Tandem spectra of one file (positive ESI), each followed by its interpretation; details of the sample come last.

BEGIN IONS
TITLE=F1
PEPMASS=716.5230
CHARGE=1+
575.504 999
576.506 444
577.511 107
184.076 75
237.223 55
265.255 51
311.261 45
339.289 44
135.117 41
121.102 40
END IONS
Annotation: Composition C39H75NO8P+; not identified further. Likely class: Glycerophospholipids. Confidence 1.00. Eluted at 565 s.
Annotated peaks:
  121.102 = C9H13+
  135.117 = C10H15+
  237.223 = C16H29O+
  265.255 = C18H33O+
  311.261 = C19H35O3+

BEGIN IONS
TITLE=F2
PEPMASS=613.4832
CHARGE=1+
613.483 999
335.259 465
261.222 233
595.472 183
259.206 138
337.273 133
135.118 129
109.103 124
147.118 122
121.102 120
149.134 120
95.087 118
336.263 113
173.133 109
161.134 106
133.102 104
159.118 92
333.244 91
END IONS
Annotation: Ion C39H65O5+, likely [M+H]+ of C39H64O5; structure open. Likely class: Glycerolipids. Confidence 0.96. Eluted at 573 s.
Annotated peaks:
  95.087 = C7H11+
  109.103 = C8H13+
  121.102 = C9H13+
  133.102 = C10H13+
  135.118 = C10H15+
  147.118 = C11H15+
  149.134 = C11H17+
  159.118 = C12H15+
  161.134 = C12H17+
  173.133 = C13H17+
  259.206 = C18H27O+
  261.222 = C18H29O+
  333.244 = C21H33O3+
  335.259 = C21H35O3+
  613.483 = precursor

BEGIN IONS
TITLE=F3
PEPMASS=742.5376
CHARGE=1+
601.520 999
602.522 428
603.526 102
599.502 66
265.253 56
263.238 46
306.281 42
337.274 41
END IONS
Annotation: [M+H]+ of PE 36:3, C41H76NO8P (rule-based lipid annotation). Eluted at 575 s.
Annotated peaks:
  263.238 = C18H31O+
  265.253 = C18H33O+
  306.281 = C20H36NO+
  337.274 = C21H37O3+

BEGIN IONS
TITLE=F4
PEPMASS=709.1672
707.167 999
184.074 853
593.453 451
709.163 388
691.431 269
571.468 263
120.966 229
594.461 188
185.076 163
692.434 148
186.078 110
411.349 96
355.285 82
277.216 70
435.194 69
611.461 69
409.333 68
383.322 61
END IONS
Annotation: No confident match or formula. Eluted at 600 s.

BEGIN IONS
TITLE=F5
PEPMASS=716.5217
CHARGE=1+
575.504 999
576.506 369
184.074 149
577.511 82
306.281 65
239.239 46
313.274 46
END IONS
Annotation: Composition C39H75NO8P+; not identified further. Likely class: Glycerophospholipids. Confidence 1.00. Eluted at 603 s.
Annotated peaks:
  184.074 = C5H15NO4P+
  239.239 = C16H31O+
  306.281 = C20H36NO+
  313.274 = C19H37O3+

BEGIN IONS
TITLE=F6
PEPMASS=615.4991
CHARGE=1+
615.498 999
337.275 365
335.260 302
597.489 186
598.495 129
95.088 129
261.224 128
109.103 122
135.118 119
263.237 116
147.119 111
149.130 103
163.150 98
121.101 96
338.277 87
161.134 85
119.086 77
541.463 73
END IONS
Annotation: Tentative composition C39H67O5+. Eluted at 626 s.
Annotated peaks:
  109.103 = C8H13+
  119.086 = C9H11+
  135.118 = C10H15+
  147.119 = C11H15+
  161.134 = C12H17+
  163.150 = C12H19+
  261.224 = C18H29O+
  263.237 = C18H31O+
  335.260 = C21H35O3+
  337.275 = C21H37O3+
  541.463 = C36H61O3+ loss of C3H6O2
  597.489 = C39H65O4+ loss of H2O
  615.498 = precursor

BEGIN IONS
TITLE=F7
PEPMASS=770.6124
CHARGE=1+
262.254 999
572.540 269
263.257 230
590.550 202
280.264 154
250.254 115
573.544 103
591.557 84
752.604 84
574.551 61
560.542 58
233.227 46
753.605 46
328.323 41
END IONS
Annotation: Lipid HexCer 38:2;O3 (C44H83NO9, [M+H]+); chains and positions are not fixed. Confidence 0.99. Eluted at 660 s.
Annotated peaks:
  233.227 = C17H29+
  250.254 = C17H32N+
  262.254 = C18H32N+
  280.264 = C18H34NO+
  328.323 = C20H42NO2+
  560.542 = C37H70NO2+
  752.604 = C44H82NO8+ loss of H2O

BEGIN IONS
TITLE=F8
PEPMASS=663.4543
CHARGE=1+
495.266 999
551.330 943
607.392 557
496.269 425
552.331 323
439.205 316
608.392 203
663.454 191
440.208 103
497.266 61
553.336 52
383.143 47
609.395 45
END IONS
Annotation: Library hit: Tris(2,4-di-tert-butylphenyl)phosphate; C42H63O4P; [M+H]+; CC(C)(C)c1ccc(OP(=O)(Oc2ccc(C(C)(C)C)cc2C(C)(C)C)Oc2ccc(C(C)(C)C)cc2C(C)(C)C)c(C(C)(C)C)c1. (Organic acids and derivatives / Organic phosphoric acids and derivatives). Eluted at 706 s.
Annotated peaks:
  383.143 = C22H24O4P+
  439.205 = C26H32O4P+
  495.266 = C30H40O4P+
  551.330 = C34H48O4P+
  607.392 = C38H56O4P+ loss of C4H8
  663.454 = precursor

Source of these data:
Source given for the study: food metagenome
Acquired on: maXis
Sample metadata: method: C18 reverse phase UHPLC, ESI positive, Bruker maXis impact HD; material: Betel_nut_leaf; food category: food_source_plant; setting: solid material, frozen; extract: ethanol-water (19:1)
Dataset: GFOP - Food - Beverage - Data set 1
Accession: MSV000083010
